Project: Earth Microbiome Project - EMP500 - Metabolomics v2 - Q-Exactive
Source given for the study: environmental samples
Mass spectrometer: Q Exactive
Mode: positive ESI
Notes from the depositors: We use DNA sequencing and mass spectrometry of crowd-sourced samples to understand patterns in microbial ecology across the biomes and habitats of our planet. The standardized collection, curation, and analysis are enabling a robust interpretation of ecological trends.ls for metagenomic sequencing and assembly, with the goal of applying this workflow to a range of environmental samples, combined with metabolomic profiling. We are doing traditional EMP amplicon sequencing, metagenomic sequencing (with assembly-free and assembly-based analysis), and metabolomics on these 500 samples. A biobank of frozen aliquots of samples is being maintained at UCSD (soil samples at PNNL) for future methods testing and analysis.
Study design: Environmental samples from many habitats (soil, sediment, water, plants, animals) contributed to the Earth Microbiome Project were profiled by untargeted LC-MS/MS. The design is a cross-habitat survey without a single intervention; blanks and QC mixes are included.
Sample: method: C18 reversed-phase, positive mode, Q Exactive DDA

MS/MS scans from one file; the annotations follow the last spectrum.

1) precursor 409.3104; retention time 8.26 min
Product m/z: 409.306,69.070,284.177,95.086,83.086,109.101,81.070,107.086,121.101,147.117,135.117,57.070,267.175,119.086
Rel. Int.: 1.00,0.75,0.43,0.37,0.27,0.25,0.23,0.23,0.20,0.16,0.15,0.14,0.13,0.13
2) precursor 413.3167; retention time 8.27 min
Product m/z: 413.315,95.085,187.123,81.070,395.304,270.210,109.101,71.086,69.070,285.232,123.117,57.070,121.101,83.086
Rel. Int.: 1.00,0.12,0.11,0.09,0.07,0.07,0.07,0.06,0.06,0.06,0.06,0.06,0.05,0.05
ann: C26H41N2O2+ precursor,C7H11+,C12H15N2+,C6H9+,C26H39N2O+ (loss of H2O),C18H26N2+•,C8H13+,C5H11+,C5H9+,C19H29N2+,C9H15+,C4H9+,-,C6H11+
3) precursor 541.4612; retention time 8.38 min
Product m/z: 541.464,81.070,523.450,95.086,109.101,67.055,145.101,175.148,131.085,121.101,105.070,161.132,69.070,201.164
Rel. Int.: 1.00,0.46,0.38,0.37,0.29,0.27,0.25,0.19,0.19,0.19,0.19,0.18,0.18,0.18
ann: C36H61O3+ precursor,C6H9+,C36H59O2+ (loss of H2O),C7H11+,C8H13+,C5H7+,C11H13+,C13H19+,C10H11+,-,C8H9+,C12H17+,C5H9+,C15H21+
4) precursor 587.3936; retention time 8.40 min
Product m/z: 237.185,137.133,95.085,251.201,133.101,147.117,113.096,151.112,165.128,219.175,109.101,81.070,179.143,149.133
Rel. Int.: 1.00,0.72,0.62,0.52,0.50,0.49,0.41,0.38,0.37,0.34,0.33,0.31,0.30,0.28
ann: C15H25O2+,C10H17+,C7H11+,C16H27O2+,C10H13+,C11H15+,C7H13O+,C10H15O+,C11H17O+,C15H23O+,C8H13+,C6H9+,C12H19O+,C11H17+
5) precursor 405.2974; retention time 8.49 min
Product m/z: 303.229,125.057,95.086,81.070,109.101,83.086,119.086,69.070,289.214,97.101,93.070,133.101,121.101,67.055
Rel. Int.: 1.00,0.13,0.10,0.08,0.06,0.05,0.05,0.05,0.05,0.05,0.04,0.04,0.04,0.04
ann: C18H32NaO2+,C5H10NaO2+,C7H11+,C6H9+,C8H13+,C6H11+,C9H11+,C5H9+,C17H30NaO2+,C7H13+,C7H9+,C10H13+,-,-
6) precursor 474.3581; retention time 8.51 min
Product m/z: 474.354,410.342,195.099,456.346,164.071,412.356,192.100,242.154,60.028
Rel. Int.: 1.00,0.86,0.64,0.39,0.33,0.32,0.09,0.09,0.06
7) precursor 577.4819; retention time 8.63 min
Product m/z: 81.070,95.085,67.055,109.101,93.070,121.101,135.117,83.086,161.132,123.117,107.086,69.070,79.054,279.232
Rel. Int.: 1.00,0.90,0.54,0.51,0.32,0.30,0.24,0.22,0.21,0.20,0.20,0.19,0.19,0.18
ann: C6H9+,C7H11+,C5H7+,C8H13+,C7H9+,-,C10H15+,C6H11+,C12H17+,C9H15+,C8H11+,C5H9+,C6H7+,C18H31O2+
8) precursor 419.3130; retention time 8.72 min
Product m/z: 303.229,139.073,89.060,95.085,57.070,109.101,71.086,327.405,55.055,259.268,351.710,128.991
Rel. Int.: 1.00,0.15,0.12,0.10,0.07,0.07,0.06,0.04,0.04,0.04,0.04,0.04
ann: C18H32NaO2+,C6H12NaO2+,-,C7H11+,C4H9+,C8H13+,C5H11+,-,C4H7+,-,-,-
9) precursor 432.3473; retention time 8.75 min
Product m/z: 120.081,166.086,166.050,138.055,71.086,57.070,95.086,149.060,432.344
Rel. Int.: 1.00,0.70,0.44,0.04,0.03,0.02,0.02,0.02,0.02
ann: C8H10N+,C9H12NO2+,C8H8NO3+,C7H8NO2+,C5H11+,C4H9+,C7H11+,C9H9O2+,C27H46NO3+ precursor
10) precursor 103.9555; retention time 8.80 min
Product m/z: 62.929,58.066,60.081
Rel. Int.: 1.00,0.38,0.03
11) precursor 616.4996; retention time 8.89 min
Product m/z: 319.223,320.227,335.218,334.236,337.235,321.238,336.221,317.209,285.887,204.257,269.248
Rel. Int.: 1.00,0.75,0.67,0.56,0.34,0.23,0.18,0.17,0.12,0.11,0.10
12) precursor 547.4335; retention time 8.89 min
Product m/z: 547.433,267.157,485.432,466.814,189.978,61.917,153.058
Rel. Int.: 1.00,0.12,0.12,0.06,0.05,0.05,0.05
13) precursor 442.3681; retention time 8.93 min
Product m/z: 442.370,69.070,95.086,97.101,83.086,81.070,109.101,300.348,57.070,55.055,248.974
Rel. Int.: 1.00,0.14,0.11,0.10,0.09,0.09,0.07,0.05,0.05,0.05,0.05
ann: C29H48NO2+ precursor,C5H9+,C7H11+,C7H13+,C6H11+,C6H9+,C8H13+,-,C4H9+,C4H7+,-
14) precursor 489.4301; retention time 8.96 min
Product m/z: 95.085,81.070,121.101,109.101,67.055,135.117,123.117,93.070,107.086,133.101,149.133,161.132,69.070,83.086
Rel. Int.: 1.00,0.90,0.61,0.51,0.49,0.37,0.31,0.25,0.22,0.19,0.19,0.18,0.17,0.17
ann: C7H11+,C6H9+,-,C8H13+,C5H7+,C10H15+,C9H15+,C7H9+,C8H11+,C10H13+,C11H17+,C12H17+,C5H9+,C6H11+
15) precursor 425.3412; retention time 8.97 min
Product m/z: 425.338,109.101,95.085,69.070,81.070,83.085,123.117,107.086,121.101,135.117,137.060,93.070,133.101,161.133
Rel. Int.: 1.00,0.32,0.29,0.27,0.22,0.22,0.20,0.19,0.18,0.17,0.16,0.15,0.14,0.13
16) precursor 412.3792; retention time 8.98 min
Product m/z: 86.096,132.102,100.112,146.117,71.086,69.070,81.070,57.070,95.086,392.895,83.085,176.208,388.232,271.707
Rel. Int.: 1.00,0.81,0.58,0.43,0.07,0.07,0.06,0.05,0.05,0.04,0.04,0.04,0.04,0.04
ann: C5H12N+,C6H14NO2+,-,-,C5H11+,C5H9+,C6H9+,C4H9+,C7H11+,-,C6H11+,-,-,-

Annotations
1 (409.3104): Unknown.
2 (413.3167): Level 4: C26H40N2O2 | [M+H]+.
3 (541.4612): The ion is C36H61O3+.
4 (587.3936): The ion is C35H55O7+.
5 (405.2974): The ion is C23H42NaO4+. This ion alone may not settle the call.
6 (474.3581): Unknown.
7 (577.4819): Best ion formula, uncertain: C36H65O5+. This ion alone may not settle the call.
8 (419.3130): C24H44NaO4+; most likely C24H44O4 as [M+Na]+. No structure assigned. Class: Fatty Acyls.
Possible structures for C24H44O4 [M+Na]+ (probability): 8-hexanoyloxyoctadec-9-enoic acid, CCCCCCCCC=CC(CCCCCCC(=O)O)OC(=O)CCCCC, p=0.48; 12-hexanoyloxyoctadec-9-enoic acid, CCCCCCC(CC=CCCCCCCCC(=O)O)OC(=O)CCCCC, p=0.05; CCCCCCCC(CC1OC(=O)C1CCCCCC)OC(=O)CCC(C)C, p=0.05; not listed, p=0.42
9 (432.3473): C27H45NO3, [M+H]+, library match (level 2). SMILES CCCCCCCCCCCCCCCCCC(=O)NC(Cc1ccccc1)C(=O)O The spectrum does not place double bonds or branches.
10 (103.9555): Unknown.
11 (616.4996): No confident match or formula.
12 (547.4335): No confident match or formula.
13 (442.3681): Best ion formula, uncertain: C29H48NO2+.
14 (489.4301): The ion is C32H57O3+.
15 (425.3412): Unknown.
16 (412.3792): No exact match. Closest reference: FA 19:1 amide of leucine ([M+H]+ 410.3629), shifted by +2.0157 (+H2). 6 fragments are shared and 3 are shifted. Ion C25H50NO3+, neutral C25H49NO3. The formula is firmer than the structure.
